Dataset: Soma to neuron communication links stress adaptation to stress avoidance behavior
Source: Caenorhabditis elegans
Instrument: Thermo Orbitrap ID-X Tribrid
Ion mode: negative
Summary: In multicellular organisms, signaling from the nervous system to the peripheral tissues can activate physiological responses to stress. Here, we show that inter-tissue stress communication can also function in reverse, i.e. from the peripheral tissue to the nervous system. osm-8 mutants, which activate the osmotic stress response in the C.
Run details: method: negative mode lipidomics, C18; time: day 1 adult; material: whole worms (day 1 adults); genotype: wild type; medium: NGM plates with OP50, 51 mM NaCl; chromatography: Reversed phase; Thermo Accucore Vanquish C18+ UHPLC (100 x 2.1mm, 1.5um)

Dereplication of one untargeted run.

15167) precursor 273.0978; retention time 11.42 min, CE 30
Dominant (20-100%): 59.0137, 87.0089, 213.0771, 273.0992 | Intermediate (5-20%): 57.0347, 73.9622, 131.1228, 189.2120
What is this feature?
Ion formula C12H17O7-; adduct and structure open. (p = 0.99).
Annotated peaks: 57.0347 C3H5O-; 59.0137 C2H3O2-; 87.0089 C3H3O3-; 213.0771 C10H13O5- (loss of C2H4O2); 273.0992 C12H17O7- precursor

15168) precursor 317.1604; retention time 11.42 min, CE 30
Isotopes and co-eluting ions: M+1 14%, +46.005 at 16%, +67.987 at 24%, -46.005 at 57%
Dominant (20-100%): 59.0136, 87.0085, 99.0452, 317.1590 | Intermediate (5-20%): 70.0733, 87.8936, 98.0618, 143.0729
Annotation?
Ion formula C15H25O7-; adduct and structure open. (p = 0.98).
Annotated peaks: 59.0136 C2H3O2-; 87.0085 C3H3O3-; 99.0452 C5H7O2-; 317.1590 C15H25O7- precursor

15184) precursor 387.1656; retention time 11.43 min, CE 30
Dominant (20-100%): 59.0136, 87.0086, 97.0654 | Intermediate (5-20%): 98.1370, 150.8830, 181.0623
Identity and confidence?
Ion formula C18H27O9-; adduct and structure open. (p = 0.98).
Annotated peaks: 59.0136 C2H3O2-; 87.0086 C3H3O3-; 97.0654 C6H9O-

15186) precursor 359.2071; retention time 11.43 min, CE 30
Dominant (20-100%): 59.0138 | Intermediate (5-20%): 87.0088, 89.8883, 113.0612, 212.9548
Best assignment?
Ion formula C18H31O7-; adduct and structure open. (p = 0.96).
Annotated peaks: 59.0138 C2H3O2-; 87.0088 C3H3O3-; 113.0612 C6H9O2-

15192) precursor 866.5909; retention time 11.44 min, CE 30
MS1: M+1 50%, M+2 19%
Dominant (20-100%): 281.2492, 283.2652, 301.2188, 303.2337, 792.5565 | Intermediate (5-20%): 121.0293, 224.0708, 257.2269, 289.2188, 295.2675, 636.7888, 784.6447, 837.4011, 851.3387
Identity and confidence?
[M+CH3COO]- of PC 38:5, C46H82NO8P (rule-based lipid annotation). Sum composition; the individual chains are not resolved.
Annotated peaks: 121.0293 C7H5O2-; 224.0708 C14H10NO2-; 257.2269 C19H29-; 281.2492 C18H33O2-; 303.2337 C20H31O2-; 792.5565 C45H79NO8P- (loss of C3H6O2)

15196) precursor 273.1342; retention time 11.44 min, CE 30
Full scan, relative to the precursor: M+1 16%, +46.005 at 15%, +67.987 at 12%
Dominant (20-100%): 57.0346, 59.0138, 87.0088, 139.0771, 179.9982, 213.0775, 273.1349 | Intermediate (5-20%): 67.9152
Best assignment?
Ion formula C13H21O6-; adduct and structure open. (p = 1.00).
Annotated peaks: 57.0346 C3H5O-; 59.0138 C2H3O2-; 87.0088 C3H3O3-; 139.0771 C8H11O2-; 213.0775 C10H13O5- (loss of C3H8O); 273.1349 C13H21O6- precursor

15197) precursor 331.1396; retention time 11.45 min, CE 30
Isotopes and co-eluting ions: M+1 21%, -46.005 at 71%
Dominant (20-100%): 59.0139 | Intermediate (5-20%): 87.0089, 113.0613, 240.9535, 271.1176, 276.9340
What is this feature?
Ion formula C15H23O8-; adduct and structure open. (p = 0.99).
Annotated peaks: 59.0139 C2H3O2-; 87.0089 C3H3O3-; 113.0613 C6H9O2-; 271.1176 C13H19O6- (loss of C2H4O2)

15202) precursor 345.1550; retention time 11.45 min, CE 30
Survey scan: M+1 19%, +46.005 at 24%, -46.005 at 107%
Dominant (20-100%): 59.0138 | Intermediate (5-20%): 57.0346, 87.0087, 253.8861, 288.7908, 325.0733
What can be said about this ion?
Ion formula C16H25O8-; adduct and structure open. (p = 0.97).
Annotated peaks: 57.0346 C3H5O-; 59.0138 C2H3O2-; 87.0087 C3H3O3-

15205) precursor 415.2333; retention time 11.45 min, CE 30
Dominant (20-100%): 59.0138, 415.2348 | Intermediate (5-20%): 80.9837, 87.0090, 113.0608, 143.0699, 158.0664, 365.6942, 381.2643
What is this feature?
Ion formula C21H35O8-; adduct and structure open. (p = 0.98).
Annotated peaks: 59.0138 C2H3O2-; 80.9837 HO5-; 87.0090 C3H3O3-; 113.0608 C6H9O2-; 415.2348 C21H35O8- precursor

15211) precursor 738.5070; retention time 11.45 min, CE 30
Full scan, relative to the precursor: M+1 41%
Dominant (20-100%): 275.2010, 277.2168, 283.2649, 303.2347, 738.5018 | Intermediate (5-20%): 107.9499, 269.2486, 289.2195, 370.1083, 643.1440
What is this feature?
Likely formula C41H74NO8P ([M-H]-, ion C41H73NO8P-). Likely class: Glycerophospholipids. (p = 0.98).
Annotated peaks: 269.2486 C17H33O2-; 275.2010 C18H27O2-; 277.2168 C18H29O2-; 283.2649 C18H35O2-; 738.5018 C41H73NO8P- precursor

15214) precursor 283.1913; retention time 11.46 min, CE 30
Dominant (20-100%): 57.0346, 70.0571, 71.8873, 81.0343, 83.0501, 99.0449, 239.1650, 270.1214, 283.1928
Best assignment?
Ion formula C16H27O4-; adduct and structure open. (p = 0.99).
Annotated peaks: 57.0346 C3H5O-; 81.0343 C5H5O-; 83.0501 C5H7O-; 99.0449 C5H7O2-; 239.1650 C14H23O3- (loss of C2H4O); 283.1928 C16H27O4- precursor

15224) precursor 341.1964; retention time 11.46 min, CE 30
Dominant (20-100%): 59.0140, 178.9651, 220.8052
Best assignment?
Ion formula C18H29O6-; adduct and structure open. (p = 0.91).
Annotated peaks: 59.0140 C2H3O2-

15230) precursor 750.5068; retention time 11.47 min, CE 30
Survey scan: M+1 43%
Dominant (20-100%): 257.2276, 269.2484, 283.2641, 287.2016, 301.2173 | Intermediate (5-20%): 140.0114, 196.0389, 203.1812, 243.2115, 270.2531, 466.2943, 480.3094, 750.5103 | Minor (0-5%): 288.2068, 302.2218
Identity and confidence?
Fragments are those of a phosphatidylethanolamine. Mass fits PE 37:5, C42H74NO8P, as [M-H]-.
Annotated peaks: 140.0114 C2H7NO4P-; 196.0389 C5H11NO5P-; 203.1812 C15H23-; 243.2115 C18H27-; 257.2276 C19H29-; 269.2484 C17H33O2-; 283.2641 C18H35O2-; 287.2016 C19H27O2-; 301.2173 C20H29O2-; 466.2943 C22H45NO7P-; 480.3094 C23H47NO7P-; 750.5103 C42H73NO8P- precursor

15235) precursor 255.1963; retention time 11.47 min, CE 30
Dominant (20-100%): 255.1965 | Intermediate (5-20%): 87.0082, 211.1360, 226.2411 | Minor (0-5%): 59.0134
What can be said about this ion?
Ion formula C15H27O3-; adduct and structure open. (p = 0.94).
Annotated peaks: 59.0134 C2H3O2-; 87.0082 C3H3O3-; 255.1965 C15H27O3- precursor
Possible structures for C15H28O3 [M-H]- (probability): CC1CCC(CCCC(C)(O)CC(=O)O)C1(C)C (17%); something else (83%)

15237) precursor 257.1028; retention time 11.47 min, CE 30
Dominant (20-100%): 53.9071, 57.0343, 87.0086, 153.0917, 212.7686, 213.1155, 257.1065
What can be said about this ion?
Ion formula C12H17O6-; adduct and structure open. (p = 0.99).
Annotated peaks: 57.0343 C3H5O-; 87.0086 C3H3O3-; 153.0917 C9H13O2-

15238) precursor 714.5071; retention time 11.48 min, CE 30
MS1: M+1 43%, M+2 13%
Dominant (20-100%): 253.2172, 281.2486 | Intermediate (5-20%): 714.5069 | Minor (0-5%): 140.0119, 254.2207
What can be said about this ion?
phosphatidylethanolamine; PE 16:1_18:1; C39H74NO8P; [M-H]-.
Annotated peaks: 140.0119 C2H7NO4P-; 253.2172 C16H29O2-; 281.2486 C18H33O2-; 714.5069 C39H73NO8P- precursor

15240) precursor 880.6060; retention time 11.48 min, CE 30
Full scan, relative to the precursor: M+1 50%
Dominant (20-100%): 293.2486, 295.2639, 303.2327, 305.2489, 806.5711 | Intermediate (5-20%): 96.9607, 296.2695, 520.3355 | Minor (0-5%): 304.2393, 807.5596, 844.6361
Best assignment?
Head-group and chain ions give phosphatidylcholine: PC 19:1_20:4, C47H84NO8P, [M+CH3COO]-.
Annotated peaks: 293.2486 C19H33O2-; 295.2639 C19H35O2-; 303.2327 C20H31O2-; 305.2489 C20H33O2-; 806.5711 C46H81NO8P- (loss of C3H6O2)

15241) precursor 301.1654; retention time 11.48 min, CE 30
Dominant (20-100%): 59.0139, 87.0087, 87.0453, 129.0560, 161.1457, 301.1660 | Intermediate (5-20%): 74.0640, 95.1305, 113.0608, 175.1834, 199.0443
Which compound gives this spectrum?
Ion formula C15H25O6-; adduct and structure open. (p = 0.90).
Annotated peaks: 59.0139 C2H3O2-; 87.0087 C3H3O3-; 87.0453 C4H7O2-; 113.0608 C6H9O2-; 129.0560 C6H9O3-; 301.1660 C15H25O6- precursor

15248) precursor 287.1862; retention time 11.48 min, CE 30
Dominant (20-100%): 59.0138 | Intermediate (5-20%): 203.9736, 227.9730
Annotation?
Ion formula C15H27O5-; adduct and structure open. This ion alone may not settle the call. (p = 0.91).
Annotated peaks: 59.0138 C2H3O2-

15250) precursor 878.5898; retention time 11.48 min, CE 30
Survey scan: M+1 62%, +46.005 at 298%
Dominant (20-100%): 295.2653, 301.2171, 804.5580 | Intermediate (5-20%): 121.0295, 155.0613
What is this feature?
Fragments are those of a phosphatidylcholine. Mass fits PC 19:1_20:5, C47H82NO8P, as [M+CH3COO]-.
Annotated peaks: 121.0295 C7H5O2-; 301.2171 C20H29O2-

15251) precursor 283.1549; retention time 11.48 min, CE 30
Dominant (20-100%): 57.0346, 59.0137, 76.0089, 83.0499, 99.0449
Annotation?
Ion formula C15H23O5-; adduct and structure open. (p = 0.99).
Annotated peaks: 57.0346 C3H5O-; 59.0137 C2H3O2-; 83.0499 C5H7O-; 99.0449 C5H7O2-

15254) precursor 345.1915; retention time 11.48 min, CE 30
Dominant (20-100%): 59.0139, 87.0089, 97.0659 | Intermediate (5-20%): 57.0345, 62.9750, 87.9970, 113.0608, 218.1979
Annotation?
Ion formula C17H29O7-; adduct and structure open. (p = 0.98).
Annotated peaks: 57.0345 C3H5O-; 59.0139 C2H3O2-; 87.0089 C3H3O3-; 97.0659 C6H9O-; 113.0608 C6H9O2-

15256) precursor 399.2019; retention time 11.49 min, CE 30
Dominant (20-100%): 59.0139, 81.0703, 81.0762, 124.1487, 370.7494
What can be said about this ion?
Ion formula C20H31O8-; adduct and structure open. (p = 0.93).
Annotated peaks: 59.0139 C2H3O2-; 81.0703 C6H9-

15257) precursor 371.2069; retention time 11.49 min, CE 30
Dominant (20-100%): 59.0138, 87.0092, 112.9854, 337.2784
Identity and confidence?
Ion formula C19H31O7-; adduct and structure open. (p = 0.97).
Annotated peaks: 59.0138 C2H3O2-; 87.0092 C3H3O3-

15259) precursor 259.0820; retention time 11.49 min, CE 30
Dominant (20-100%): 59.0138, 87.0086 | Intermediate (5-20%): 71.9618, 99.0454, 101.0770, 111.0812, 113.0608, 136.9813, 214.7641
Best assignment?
Ion formula C11H15O7-; adduct and structure open. (p = 0.99).
Annotated peaks: 59.0138 C2H3O2-; 87.0086 C3H3O3-; 99.0454 C5H7O2-; 111.0812 C7H11O-; 113.0608 C6H9O2-

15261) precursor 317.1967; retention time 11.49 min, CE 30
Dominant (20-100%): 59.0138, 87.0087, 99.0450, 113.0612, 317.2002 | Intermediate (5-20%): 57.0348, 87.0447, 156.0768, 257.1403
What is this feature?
Ion formula C16H29O6-; adduct and structure open. (p = 0.98).
Annotated peaks: 57.0348 C3H5O-; 59.0138 C2H3O2-; 87.0087 C3H3O3-; 87.0447 C4H7O2-; 99.0450 C5H7O2-; 113.0612 C6H9O2-; 257.1403 C13H21O5- (loss of C3H8O); 317.2002 C16H29O6- precursor

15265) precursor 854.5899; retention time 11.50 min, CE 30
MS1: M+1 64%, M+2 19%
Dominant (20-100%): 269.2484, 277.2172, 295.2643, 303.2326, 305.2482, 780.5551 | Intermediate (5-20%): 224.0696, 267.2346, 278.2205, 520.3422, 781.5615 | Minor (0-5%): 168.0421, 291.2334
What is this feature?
phosphatidylcholine; PC 37:4; C45H82NO8P; [M+CH3COO]-.
Annotated peaks: 168.0421 C4H11NO4P-; 224.0696 C7H15NO5P-; 269.2484 C17H33O2-; 277.2172 C18H29O2-; 291.2334 C19H31O2-; 295.2643 C19H35O2-; 303.2326 C20H31O2-; 305.2482 C20H33O2-; 520.3422 C26H51NO7P-; 780.5551 C44H79NO8P- (loss of C3H6O2)

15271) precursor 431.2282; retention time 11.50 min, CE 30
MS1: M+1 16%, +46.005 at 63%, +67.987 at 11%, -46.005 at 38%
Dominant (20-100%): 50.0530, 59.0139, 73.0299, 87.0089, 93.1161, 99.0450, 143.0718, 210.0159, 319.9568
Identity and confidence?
Ion formula C21H35O9-; adduct and structure open. (p = 0.95).
Annotated peaks: 59.0139 C2H3O2-; 73.0299 C3H5O2-; 87.0089 C3H3O3-; 99.0450 C5H7O2-; 143.0718 C7H11O3-

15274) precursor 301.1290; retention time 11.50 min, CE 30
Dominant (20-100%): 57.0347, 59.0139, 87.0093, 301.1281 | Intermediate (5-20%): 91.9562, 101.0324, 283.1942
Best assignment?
Ion formula C14H21O7-; adduct and structure open. (p = 0.98).
Annotated peaks: 57.0347 C3H5O-; 59.0139 C2H3O2-; 87.0093 C3H3O3-; 301.1281 C14H21O7- precursor
